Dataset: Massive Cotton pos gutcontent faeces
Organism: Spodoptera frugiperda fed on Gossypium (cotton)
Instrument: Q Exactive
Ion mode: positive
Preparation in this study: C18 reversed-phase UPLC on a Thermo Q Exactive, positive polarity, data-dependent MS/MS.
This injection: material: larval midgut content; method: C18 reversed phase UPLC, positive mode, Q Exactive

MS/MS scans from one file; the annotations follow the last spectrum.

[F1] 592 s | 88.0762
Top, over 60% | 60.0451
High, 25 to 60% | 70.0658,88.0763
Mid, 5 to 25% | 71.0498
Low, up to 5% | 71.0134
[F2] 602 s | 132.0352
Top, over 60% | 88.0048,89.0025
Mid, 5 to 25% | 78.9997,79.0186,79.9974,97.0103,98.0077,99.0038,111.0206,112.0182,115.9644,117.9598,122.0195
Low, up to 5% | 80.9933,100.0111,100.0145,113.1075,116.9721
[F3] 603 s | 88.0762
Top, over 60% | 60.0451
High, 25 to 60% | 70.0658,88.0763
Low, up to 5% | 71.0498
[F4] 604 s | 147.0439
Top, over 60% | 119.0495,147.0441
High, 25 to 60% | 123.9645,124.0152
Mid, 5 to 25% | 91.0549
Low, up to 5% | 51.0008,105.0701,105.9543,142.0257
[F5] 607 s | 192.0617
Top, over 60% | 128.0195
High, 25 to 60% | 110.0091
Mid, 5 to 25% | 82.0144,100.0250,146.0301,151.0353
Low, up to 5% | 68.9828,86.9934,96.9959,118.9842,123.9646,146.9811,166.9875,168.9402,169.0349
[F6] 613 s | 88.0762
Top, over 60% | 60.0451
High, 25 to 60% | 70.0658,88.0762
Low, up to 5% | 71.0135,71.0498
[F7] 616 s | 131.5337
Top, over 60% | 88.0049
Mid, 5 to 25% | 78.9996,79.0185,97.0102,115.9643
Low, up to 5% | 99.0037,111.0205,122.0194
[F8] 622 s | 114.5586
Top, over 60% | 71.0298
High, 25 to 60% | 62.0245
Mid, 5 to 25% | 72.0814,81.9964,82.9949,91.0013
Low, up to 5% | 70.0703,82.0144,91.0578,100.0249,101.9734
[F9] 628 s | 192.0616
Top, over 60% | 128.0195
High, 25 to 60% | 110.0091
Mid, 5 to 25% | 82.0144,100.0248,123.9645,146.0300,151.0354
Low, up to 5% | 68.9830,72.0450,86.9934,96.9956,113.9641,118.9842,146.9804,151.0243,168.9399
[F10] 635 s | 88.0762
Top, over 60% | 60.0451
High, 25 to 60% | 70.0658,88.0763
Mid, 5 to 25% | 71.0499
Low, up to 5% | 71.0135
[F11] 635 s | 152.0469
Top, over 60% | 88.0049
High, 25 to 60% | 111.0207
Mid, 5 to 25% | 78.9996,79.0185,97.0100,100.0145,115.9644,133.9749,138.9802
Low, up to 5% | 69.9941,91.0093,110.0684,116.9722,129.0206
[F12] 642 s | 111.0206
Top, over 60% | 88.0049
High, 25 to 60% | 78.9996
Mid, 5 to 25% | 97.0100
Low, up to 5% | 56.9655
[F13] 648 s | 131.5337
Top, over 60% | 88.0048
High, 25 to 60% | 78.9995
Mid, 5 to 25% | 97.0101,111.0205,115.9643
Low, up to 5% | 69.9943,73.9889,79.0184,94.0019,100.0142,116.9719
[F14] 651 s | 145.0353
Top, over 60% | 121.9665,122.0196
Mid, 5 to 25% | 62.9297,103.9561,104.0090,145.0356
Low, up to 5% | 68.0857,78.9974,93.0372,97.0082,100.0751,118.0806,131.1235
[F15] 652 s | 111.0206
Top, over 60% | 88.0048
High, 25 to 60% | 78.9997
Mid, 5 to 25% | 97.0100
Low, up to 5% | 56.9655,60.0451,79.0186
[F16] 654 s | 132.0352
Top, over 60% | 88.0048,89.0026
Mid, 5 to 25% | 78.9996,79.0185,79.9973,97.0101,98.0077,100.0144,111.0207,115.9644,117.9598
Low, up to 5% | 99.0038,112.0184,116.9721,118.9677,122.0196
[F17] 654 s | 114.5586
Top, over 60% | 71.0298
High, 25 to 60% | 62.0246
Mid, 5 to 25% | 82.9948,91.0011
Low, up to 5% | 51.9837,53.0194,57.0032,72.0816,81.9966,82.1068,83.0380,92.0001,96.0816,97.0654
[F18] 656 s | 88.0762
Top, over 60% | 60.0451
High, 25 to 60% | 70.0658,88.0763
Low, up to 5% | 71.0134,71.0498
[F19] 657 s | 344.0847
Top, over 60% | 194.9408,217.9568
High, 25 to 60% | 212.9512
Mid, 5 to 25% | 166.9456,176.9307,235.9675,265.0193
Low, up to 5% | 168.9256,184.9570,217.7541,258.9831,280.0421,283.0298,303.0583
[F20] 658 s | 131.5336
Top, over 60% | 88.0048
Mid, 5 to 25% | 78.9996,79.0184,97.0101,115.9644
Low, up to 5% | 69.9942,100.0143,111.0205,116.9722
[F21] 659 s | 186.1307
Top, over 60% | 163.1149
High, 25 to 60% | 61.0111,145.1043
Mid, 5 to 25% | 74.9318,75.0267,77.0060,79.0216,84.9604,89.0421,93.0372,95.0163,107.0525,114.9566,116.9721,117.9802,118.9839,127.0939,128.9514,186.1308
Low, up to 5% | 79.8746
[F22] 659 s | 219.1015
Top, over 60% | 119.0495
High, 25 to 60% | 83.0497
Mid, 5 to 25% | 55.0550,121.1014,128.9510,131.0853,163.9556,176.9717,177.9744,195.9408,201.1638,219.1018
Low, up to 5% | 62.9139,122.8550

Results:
F1 (88.0762): Ion C4H10NO+, likely [M+H]+ of C4H9NO; structure open.
Peak formulas, by exact mass: 88.0763 C4H10NO+ precursor | 71.0498 C4H7O+ loss of NH3 | 70.0658 C4H8N+ loss of H2O | 60.0451 C2H6NO+ loss of C2H4
Structure candidates for C4H9NO [M+H]+, most likely first: N-ethylacetamide, CCNC(C)=O, p=0.43 | 3-methylazetidin-2-ol, CC1CNC1O, p=0.06 | 1-methylazetidin-2-ol, CN1CCC1O, p=0.06 | 2-methylazetidin-2-ol, CC1(O)CCN1, p=0.04 | other, p=0.41
F2 (132.0352): No annotation.
F3 (88.0762): Ion C4H10NO+, likely [M+H]+ of C4H9NO; structure open.
Peak formulas, by exact mass: 88.0763 C4H10NO+ precursor | 71.0498 C4H7O+ loss of NH3 | 70.0658 C4H8N+ loss of H2O | 60.0451 C2H6NO+ loss of C2H4
Structure candidates for C4H9NO [M+H]+, most likely first: N-ethylacetamide, CCNC(C)=O, p=0.43 | 3-methylazetidin-2-ol, CC1CNC1O, p=0.06 | 1-methylazetidin-2-ol, CN1CCC1O, p=0.06 | 2-methylazetidin-2-ol, CC1(O)CCN1, p=0.04 | other, p=0.41
F4 (147.0439): Ion formula C9H7O2+; adduct and structure open.
Peak formulas, by exact mass: 147.0441 C9H7O2+ precursor | 119.0495 C8H7O+ loss of CO | 91.0549 C7H7+ loss of C2O2
F5 (192.0617): Not annotated.
F6 (88.0762): Ion C4H10NO+, likely [M+H]+ of C4H9NO; structure open.
Peak formulas, by exact mass: 88.0762 C4H10NO+ precursor | 71.0498 C4H7O+ loss of NH3 | 70.0658 C4H8N+ loss of H2O | 60.0451 C2H6NO+ loss of C2H4
Structure candidates for C4H9NO [M+H]+, most likely first: N-ethylacetamide, CCNC(C)=O, p=0.43 | 3-methylazetidin-2-ol, CC1CNC1O, p=0.06 | 1-methylazetidin-2-ol, CN1CCC1O, p=0.06 | 2-methylazetidin-2-ol, CC1(O)CCN1, p=0.04 | other, p=0.41
F7 (131.5337): No annotation.
F8 (114.5586): Unknown.
F9 (192.0616): No confident match or formula.
F10 (88.0762): Ion C4H10NO+, likely [M+H]+ of C4H9NO; structure open.
Peak formulas, by exact mass: 88.0763 C4H10NO+ precursor | 71.0499 C4H7O+ loss of NH3 | 70.0658 C4H8N+ loss of H2O | 60.0451 C2H6NO+ loss of C2H4
Structure candidates for C4H9NO [M+H]+, most likely first: N-ethylacetamide, CCNC(C)=O, p=0.43 | 3-methylazetidin-2-ol, CC1CNC1O, p=0.06 | 1-methylazetidin-2-ol, CN1CCC1O, p=0.06 | 2-methylazetidin-2-ol, CC1(O)CCN1, p=0.04 | other, p=0.41
F11 (152.0469): No annotation.
F12 (111.0206): No confident match or formula.
F13 (131.5337): Not annotated.
F14 (145.0353): No confident match or formula.
F15 (111.0206): No annotation.
F16 (132.0352): Unassigned.
F17 (114.5586): No confident match or formula.
F18 (88.0762): Ion C4H10NO+, likely [M+H]+ of C4H9NO; structure open.
Peak formulas, by exact mass: 88.0763 C4H10NO+ precursor | 71.0498 C4H7O+ loss of NH3 | 70.0658 C4H8N+ loss of H2O | 60.0451 C2H6NO+ loss of C2H4
Structure candidates for C4H9NO [M+H]+, most likely first: N-ethylacetamide, CCNC(C)=O, p=0.43 | 3-methylazetidin-2-ol, CC1CNC1O, p=0.06 | 1-methylazetidin-2-ol, CN1CCC1O, p=0.06 | 2-methylazetidin-2-ol, CC1(O)CCN1, p=0.04 | other, p=0.41
F19 (344.0847): No confident match or formula.
F20 (131.5336): Unassigned.
F21 (186.1307): No confident match or formula.
F22 (219.1015): Ion formula C13H15O3+; adduct and structure open.
Peak formulas, by exact mass: 219.1018 C13H15O3+ precursor | 131.0853 C10H11+ loss of C3H4O3 | 121.1014 C9H13+ loss of C4H2O3 | 119.0495 C8H7O+ | 83.0497 C5H7O+ | 55.0550 C4H7+
